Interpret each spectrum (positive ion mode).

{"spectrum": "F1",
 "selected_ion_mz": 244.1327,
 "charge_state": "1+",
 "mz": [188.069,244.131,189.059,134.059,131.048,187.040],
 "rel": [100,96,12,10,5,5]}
Ion C15H18NO2+, likely [M+H]+ of C15H17NO2; structure open. Class: Quinolines and derivatives. Confidence 0.93. Retention 4.9 min.
Assigned peaks: 131.048 C9H7O+; 134.059 C8H8NO+; 188.069 C11H10NO2+; 244.131 precursor

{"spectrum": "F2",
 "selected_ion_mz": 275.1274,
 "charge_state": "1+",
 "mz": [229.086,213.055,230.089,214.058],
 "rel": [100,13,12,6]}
Ion C16H19O4+, likely [M+H]+ of C16H18O4; structure open. Class: Coumarins and derivatives. Confidence 0.98. Retention 4.9 min.
Candidates for C16H18O4 [M+H]+, with the chance of each: 0.06 CCOC(C)(C)C=Cc1cc2ccc(=O)oc2cc1O (in silico); 0.05 CCOC(C)(C)C1Cc2cc3ccc(=O)oc3cc2O1 (in silico); 0.03 CCOC1Cc2cc3ccc(=O)oc3cc2OC1(C)C (in silico); 0.86 none of these
Assigned peaks: 213.055 C13H9O3+; 229.086 C14H13O3+

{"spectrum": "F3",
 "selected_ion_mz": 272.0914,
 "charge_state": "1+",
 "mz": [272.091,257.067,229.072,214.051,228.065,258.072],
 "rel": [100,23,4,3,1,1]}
Ion C15H14NO4+, likely [M+H]+ of C15H13NO4; structure open. Confidence 0.98. Retention 5.0 min.
Candidates for C15H13NO4 [M+H]+, with the chance of each: 0.10 6,8-dimethoxy-3-methyl-9H-carbazole-1,4-dione, COc1cc(OC)c2[nH]c3c(c2c1)C(=O)C(C)=CC3=O; 0.07 5,7-dimethoxy-3-methyl-9H-carbazole-1,4-dione, COc1cc(OC)c2c3c([nH]c2c1)C(=O)C=C(C)C3=O; 0.04 3,6-dimethoxy-2-methyl-9H-carbazole-1,4-dione, COC1=C(C)C(=O)c2[nH]c3ccc(OC)cc3c2C1=O; 0.03 8-hydroxy-3,7-dimethoxy-4-methylindeno[1,2-b]pyridin-5-one, COc1cc2c(cc1O)-c1ncc(OC)c(C)c1C2=O; 0.76 none of these
Assigned peaks: 214.051 C12H8NO3+; 228.065 C13H10NO3+; 272.091 precursor

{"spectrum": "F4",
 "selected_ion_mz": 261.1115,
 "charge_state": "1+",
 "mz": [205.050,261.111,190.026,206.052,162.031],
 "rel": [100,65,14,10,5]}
Ion C15H17O4+, likely [M+H]+ of C15H16O4; structure open. Class: Coumarins and derivatives. Confidence 0.96. Retention 5.1 min.
Assigned peaks: 205.050 C11H9O4+; 261.111 precursor

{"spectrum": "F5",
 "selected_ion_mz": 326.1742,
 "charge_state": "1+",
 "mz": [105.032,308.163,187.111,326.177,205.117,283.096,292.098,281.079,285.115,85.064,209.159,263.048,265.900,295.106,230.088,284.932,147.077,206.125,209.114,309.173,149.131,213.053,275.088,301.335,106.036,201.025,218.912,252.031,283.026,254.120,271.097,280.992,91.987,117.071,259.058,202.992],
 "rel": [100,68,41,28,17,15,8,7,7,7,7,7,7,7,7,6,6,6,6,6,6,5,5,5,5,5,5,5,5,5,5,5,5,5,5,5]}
Ion C20H24NO3+, likely [M+H]+ of C20H23NO3; structure open. Confidence 0.93. Retention 5.4 min.
Assigned peaks: 85.064 C5H9O+; 105.032 C7H5O+; 117.071 C9H9+; 187.111 C13H15O+; 213.053 C13H9O3+; 308.163 C20H22NO2+; 326.177 precursor

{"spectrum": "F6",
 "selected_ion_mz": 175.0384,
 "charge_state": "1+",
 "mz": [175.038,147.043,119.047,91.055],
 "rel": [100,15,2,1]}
Ion formula C10H7O3+; adduct and structure open. Confidence 1.00. Retention 5.5 min.
Candidates for C10H6O3 [M+H]+, with the chance of each: 0.06 1-benzofuran-5,7-dicarbaldehyde, O=Cc1cc(C=O)c2occc2c1; 0.05 4-oxochromene-6-carbaldehyde, O=Cc1ccc2occc(=O)c2c1; 0.89 none of these
Assigned peaks: 91.055 C7H7+; 147.043 C9H7O2+; 175.038 precursor

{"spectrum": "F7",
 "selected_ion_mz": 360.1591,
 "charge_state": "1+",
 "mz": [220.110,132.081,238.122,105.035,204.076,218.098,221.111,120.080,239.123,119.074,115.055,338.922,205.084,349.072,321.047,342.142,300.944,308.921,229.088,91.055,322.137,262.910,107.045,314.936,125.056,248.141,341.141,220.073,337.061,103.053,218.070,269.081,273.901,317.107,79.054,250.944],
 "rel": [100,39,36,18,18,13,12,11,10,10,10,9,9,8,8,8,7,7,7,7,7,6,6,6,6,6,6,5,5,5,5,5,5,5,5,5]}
Ion C23H22NO3+, likely [M+H]+ of C23H21NO3; structure open. Confidence 0.92. Retention 5.6 min.
Candidates for C23H21NO3 [M+H]+, with the chance of each: 0.17 (2,3-diphenylmorpholin-2-yl) benzoate, O=C(OC1(c2ccccc2)OCCNC1c1ccccc1)c1ccccc1; 0.83 none of these
Assigned peaks: 79.054 C6H7+; 91.055 C7H7+; 103.053 C8H7+; 115.055 C9H7+; 120.080 C8H10N+; 132.081 C9H10N+; 218.098 C16H12N+; 229.088 C14H13O3+; 238.122 C16H16NO+

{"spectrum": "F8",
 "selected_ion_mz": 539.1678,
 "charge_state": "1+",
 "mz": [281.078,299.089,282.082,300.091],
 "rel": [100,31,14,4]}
Ion formula C30H28NaO8+; adduct and structure open. Confidence 0.99. Retention 5.8 min.

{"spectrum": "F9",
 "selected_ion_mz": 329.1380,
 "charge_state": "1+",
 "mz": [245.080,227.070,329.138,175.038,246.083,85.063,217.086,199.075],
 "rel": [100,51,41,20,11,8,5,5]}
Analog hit: (9-acetyloxy-8,8-dimethyl-2-oxo-9,10-dihydropyrano[2,3-f]chromen-10-yl) (Z)-2-methylbut-2-enoate | CC=C(C)C(=O)OC1c2c(ccc3ccc(=O)oc23)OC(C)(C)C1OC(C)=O | [M+H]+ | delta -58.0055 | -C2H2O2. That gives C19H20O5 ([M+H]+). The formula is firmer than the structure. Retention 5.9 min.
Assigned peaks: 175.038 C10H7O3+; 199.075 C13H11O2+; 217.086 C13H13O3+; 227.070 C14H11O3+; 245.080 C14H13O4+; 329.138 precursor

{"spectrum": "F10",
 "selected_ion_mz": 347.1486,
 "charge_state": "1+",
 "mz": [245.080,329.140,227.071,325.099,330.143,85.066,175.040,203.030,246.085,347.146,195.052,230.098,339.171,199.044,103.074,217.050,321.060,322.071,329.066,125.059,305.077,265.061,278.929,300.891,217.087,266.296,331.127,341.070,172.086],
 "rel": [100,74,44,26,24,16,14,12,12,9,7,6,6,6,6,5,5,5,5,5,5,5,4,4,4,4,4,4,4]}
Ion C19H23O6+, likely [M+H]+ of C19H22O6; structure open. Class: Coumarins and derivatives. Confidence 0.94. Retention 5.9 min.
Candidates for C19H22O6 [M+H]+, with the chance of each: 0.47 CC(C)CC(=O)OC1C(O)c2c(ccc3ccc(=O)oc23)OC1(C)C; 0.08 CCC(C)C(=O)OC1C(O)c2c(ccc3ccc(=O)oc23)OC1(C)C; 0.03 CC(C)CC(=O)OC1c2c(ccc3ccc(=O)oc23)OC(C)(C)C1O; 0.42 none of these
Assigned peaks: 85.066 C5H9O+; 103.074 C5H11O2+; 125.059 C7H9O2+; 175.040 C10H7O3+; 217.050 C12H9O4+; 217.087 C13H13O3+; 227.071 C14H11O3+; 245.080 C14H13O4+; 329.140 C19H21O5+; 347.146 precursor

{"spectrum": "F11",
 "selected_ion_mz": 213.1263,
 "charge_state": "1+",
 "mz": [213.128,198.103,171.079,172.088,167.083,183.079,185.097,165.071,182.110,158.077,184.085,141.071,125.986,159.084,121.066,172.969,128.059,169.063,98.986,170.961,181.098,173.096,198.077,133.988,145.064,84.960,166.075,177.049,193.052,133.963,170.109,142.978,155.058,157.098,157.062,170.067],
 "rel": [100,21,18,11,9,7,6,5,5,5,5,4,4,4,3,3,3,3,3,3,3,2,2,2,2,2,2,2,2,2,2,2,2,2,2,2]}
Ion formula C15H17O+; adduct and structure open. Confidence 1.00. Retention 6.0 min.
Assigned peaks: 121.066 C8H9O+; 141.071 C11H9+; 145.064 C10H9O+; 165.071 C13H9+; 171.079 C12H11O+; 173.096 C12H13O+; 183.079 C13H11O+; 185.097 C13H13O+; 213.128 precursor

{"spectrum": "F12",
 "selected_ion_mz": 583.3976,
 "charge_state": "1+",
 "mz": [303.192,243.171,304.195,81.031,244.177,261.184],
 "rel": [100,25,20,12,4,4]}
Ion formula C34H56NaO6+; adduct and structure open. Confidence 0.97. Retention 6.2 min.
Assigned peaks: 81.031 C3H6NaO+; 243.171 C15H24NaO+; 303.192 C17H28NaO3+

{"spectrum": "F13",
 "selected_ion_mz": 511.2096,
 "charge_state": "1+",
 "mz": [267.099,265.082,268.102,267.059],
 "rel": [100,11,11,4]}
Ion formula C30H32NaO6+; adduct and structure open. Confidence 0.94. Retention 6.3 min.
Assigned peaks: 265.082 C15H14NaO3+; 267.099 C15H16NaO3+

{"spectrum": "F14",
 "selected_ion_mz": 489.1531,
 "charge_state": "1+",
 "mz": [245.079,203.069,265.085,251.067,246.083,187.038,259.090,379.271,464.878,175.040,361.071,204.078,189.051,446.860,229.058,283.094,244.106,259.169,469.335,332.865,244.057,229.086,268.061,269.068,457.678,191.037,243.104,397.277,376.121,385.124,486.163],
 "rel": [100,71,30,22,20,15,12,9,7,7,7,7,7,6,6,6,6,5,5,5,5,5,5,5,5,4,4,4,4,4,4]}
Ion formula C28H25O8+; adduct and structure open. Class: Coumarins and derivatives. Confidence 0.97. Retention 6.4 min.
Assigned peaks: 175.040 C10H7O3+; 187.038 C11H7O3+; 203.069 C12H11O3+; 229.086 C14H13O3+; 243.104 C15H15O3+; 245.079 C14H13O4+; 265.085 C17H13O3+; 269.068 C12H13O7+; 283.094 C17H15O4+; 361.071 C21H13O6+; 385.124 C21H21O7+

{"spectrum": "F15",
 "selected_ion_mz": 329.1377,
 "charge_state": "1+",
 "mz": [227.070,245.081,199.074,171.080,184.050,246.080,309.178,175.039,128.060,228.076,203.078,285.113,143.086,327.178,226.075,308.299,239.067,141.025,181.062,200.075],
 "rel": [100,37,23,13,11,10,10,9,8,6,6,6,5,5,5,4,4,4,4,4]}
Ion formula C19H21O5+; adduct and structure open. Class: Coumarins and derivatives. Confidence 1.00. Retention 6.5 min.
Candidates for C19H22O6 [M+H-H2O]+, with the chance of each: 0.08 CC(C)CC(=O)OC1C(O)c2c(ccc3ccc(=O)oc23)OC1(C)C; 0.05 CC(C)CC(=O)OC1c2c(ccc3ccc(=O)oc23)OC(C)(C)C1O; 0.87 none of these
Assigned peaks: 143.086 C11H11+; 171.080 C12H11O+; 175.039 C10H7O3+; 199.074 C13H11O2+; 227.070 C14H11O3+; 245.081 C14H13O4+; 285.113 C17H17O4+

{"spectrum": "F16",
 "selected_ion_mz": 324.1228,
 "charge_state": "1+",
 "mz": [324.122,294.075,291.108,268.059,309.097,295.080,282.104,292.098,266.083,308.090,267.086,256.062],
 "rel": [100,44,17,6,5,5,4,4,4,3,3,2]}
Ion formula C19H18NO4+; adduct and structure open. Class: Quinolines and derivatives. Confidence 0.97. Retention 6.6 min.
Assigned peaks: 256.062 C14H10NO4+; 266.083 C16H12NO3+; 268.059 C15H10NO4+; 292.098 C18H14NO3+; 294.075 C17H12NO4+; 308.090 C18H14NO4+; 324.122 precursor

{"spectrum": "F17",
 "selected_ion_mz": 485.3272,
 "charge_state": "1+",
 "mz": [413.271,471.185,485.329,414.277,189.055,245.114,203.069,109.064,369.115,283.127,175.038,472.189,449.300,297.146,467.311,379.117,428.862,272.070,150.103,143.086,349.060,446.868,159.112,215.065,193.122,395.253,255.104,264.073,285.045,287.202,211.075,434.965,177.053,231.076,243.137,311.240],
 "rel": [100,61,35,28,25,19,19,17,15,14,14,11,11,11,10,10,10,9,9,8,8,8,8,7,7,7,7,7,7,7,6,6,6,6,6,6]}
Ion formula C30H45O5+; adduct and structure open. Confidence 0.91. Retention 6.7 min.
Assigned peaks: 109.064 C7H9O+; 143.086 C11H11+; 175.038 C10H7O3+; 177.053 C10H9O3+; 189.055 C11H9O3+; 193.122 C12H17O2+; 203.069 C12H11O3+; 211.075 C14H11O2+; 243.137 C16H19O2+; 287.202 C19H27O2+; 297.146 C19H21O3+; 413.271 C26H37O4+; 449.300 C30H41O3+; 467.311 C30H43O4+; 485.329 precursor

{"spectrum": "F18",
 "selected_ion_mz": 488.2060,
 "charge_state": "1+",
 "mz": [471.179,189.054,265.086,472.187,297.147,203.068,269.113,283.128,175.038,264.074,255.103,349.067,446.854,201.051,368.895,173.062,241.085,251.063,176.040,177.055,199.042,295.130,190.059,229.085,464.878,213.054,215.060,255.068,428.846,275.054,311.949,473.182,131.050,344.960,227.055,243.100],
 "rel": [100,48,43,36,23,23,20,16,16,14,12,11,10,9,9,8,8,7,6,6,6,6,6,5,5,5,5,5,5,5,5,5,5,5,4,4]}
Ion C29H30NO6+, likely [M+NH4]+ of C29H26O6; structure open. Confidence 0.94. Retention 6.7 min.
Assigned peaks: 131.050 C9H7O+; 175.038 C10H7O3+; 177.055 C10H9O3+; 189.054 C11H9O3+; 203.068 C12H11O3+; 213.054 C13H9O3+; 227.055 C10H11O6+; 229.085 C14H13O3+; 241.085 C15H13O3+; 243.100 C15H15O3+; 255.103 C16H15O3+; 265.086 C17H13O3+; 275.054 C14H11O6+; 295.130 C19H19O3+; 297.147 C19H21O3+; 471.179 C29H27O6+

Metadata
Sample origin: Citrus sinensis
Instrument: maXis 4G
Study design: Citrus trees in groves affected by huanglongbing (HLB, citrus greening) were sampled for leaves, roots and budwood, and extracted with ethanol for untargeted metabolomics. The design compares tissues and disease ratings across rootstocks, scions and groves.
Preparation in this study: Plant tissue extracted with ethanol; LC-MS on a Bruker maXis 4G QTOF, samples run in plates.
Sample metadata: hlb disease rating: 3.5; health: Sick; material: Roots; genotype: rootstock: Sour Orange; strain: Parson Brown
Data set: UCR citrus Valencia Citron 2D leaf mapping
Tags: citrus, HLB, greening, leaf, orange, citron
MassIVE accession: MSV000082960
